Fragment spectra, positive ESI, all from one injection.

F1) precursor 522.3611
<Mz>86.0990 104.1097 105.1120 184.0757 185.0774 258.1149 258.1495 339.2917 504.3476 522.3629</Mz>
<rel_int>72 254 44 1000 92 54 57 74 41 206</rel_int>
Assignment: Ion formula C26H53NO7P+; adduct and structure open. Class: Glycerophospholipids. Estimated probability 1.00. It comes off at 6.7 min.
Peak assignments: 522.3629 C26H53NO7P+ precursor; 504.3476 C26H51NO6P+ (loss of H2O); 339.2917 C21H39O3+

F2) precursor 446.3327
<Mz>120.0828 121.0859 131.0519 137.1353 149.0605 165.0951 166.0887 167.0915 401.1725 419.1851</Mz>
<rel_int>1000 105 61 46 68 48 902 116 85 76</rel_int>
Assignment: Ion formula C27H44NO4+; adduct and structure open. Estimated probability 0.98. It comes off at 6.9 min.
Peak assignments: 166.0887 C9H12NO2+; 149.0605 C9H9O2+; 120.0828 C8H10N+

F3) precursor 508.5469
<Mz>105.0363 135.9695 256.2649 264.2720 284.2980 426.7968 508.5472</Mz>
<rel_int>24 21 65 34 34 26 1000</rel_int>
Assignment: C34H70NO+; most likely C34H69NO as [M+H]+. No structure assigned. Class: Fatty Acyls. Estimated probability 0.94. It comes off at 11.8 min.
Candidates for C34H69NO [M+H]+, with the chance of each: N-octadecylhexadecanamide, CCCCCCCCCCCCCCCCCCNC(=O)CCCCCCCCCCCCCCC: 0.46; none of these: 0.54
Peak assignments: 508.5472 C34H70NO+ precursor; 284.2980 C18H38NO+; 264.2720 C18H34N+; 256.2649 C16H34NO+

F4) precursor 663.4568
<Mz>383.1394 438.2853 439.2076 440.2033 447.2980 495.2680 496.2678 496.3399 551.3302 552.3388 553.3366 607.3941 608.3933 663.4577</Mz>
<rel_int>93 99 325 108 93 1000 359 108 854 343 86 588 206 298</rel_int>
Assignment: Putatively Tris(2,4-di-tert-butylphenyl)phosphate (C42H63O4P, [M+H]+): CC(C)(C)c1ccc(OP(=O)(Oc2ccc(C(C)(C)C)cc2C(C)(C)C)Oc2ccc(C(C)(C)C)cc2C(C)(C)C)c(C(C)(C)C)c1. It comes off at 11.3 min.
Peak assignments: 663.4577 C42H64O4P+ precursor; 607.3941 C38H56O4P+ (loss of C4H8); 551.3302 C34H48O4P+; 495.2680 C30H40O4P+; 439.2076 C26H32O4P+

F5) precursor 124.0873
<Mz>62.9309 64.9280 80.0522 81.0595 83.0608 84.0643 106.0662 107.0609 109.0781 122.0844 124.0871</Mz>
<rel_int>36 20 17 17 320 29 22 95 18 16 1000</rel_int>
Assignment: Ion formula C6H10N3+; adduct and structure open. Class: Diazines. Estimated probability 1.00. It comes off at 12.2 min.
Peak assignments: 107.0609 C6H7N2+ (loss of NH3); 83.0608 C4H7N2+ (loss of C2H3N)

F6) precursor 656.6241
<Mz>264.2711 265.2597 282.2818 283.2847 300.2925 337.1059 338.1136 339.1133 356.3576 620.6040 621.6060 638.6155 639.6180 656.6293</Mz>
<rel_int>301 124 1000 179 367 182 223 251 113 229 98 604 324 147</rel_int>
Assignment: C40H82NO5+; most likely C40H81NO5 as [M+H]+. No structure assigned. Class: Sphingolipids. Estimated probability 0.98. It comes off at 9.3 min.
Peak assignments: 656.6293 C40H82NO5+ precursor; 638.6155 C40H80NO4+ (loss of H2O); 620.6040 C40H78NO3+ (loss of 2 H2O); 300.2925 C18H38NO2+; 282.2818 C18H36NO+; 264.2711 C18H34N+

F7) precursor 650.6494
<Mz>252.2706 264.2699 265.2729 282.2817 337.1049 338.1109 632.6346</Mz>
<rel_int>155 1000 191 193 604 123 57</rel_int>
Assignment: Level 3: Cer 18:1;O2/24:0 | C42H83NO3 | [M+H]+. It comes off at 11.8 min.
Peak assignments: 632.6346 C42H82NO2+ (loss of H2O); 282.2817 C18H36NO+; 264.2699 C18H34N+; 252.2706 C17H34N+

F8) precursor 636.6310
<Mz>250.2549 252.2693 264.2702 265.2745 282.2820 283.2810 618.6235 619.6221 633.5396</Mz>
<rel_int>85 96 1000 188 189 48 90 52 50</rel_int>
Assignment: Level 3: Cer 18:1;O2/23:0 | C41H81NO3 | [M+H]+. It comes off at 10.4 min.
Peak assignments: 618.6235 C41H80NO2+ (loss of H2O); 282.2820 C18H36NO+; 264.2702 C18H34N+; 252.2693 C17H34N+; 250.2549 C17H32N+

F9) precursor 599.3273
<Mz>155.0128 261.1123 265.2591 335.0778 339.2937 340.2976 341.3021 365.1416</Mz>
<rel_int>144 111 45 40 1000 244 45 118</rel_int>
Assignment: C27H52O12P+; most likely C27H51O12P as [M+H]+. No structure assigned. Class: Glycerophospholipids. Estimated probability 0.97. It comes off at 6.6 min.
Peak assignments: 339.2937 C21H39O3+; 335.0778 C9H20O11P+

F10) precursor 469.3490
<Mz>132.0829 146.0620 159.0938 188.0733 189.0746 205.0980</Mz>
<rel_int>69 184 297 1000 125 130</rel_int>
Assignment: Ion formula C29H45N2O3+; adduct and structure open. Class: Carboxylic acids and derivatives. Estimated probability 1.00. It comes off at 8.3 min.
Peak assignments: 205.0980 C11H13N2O2+; 188.0733 C11H10NO2+; 159.0938 C10H11N2+; 146.0620 C9H8NO+; 132.0829 C9H10N+

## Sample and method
Sample origin: Homo sapiens
Acquired on: maXis
Study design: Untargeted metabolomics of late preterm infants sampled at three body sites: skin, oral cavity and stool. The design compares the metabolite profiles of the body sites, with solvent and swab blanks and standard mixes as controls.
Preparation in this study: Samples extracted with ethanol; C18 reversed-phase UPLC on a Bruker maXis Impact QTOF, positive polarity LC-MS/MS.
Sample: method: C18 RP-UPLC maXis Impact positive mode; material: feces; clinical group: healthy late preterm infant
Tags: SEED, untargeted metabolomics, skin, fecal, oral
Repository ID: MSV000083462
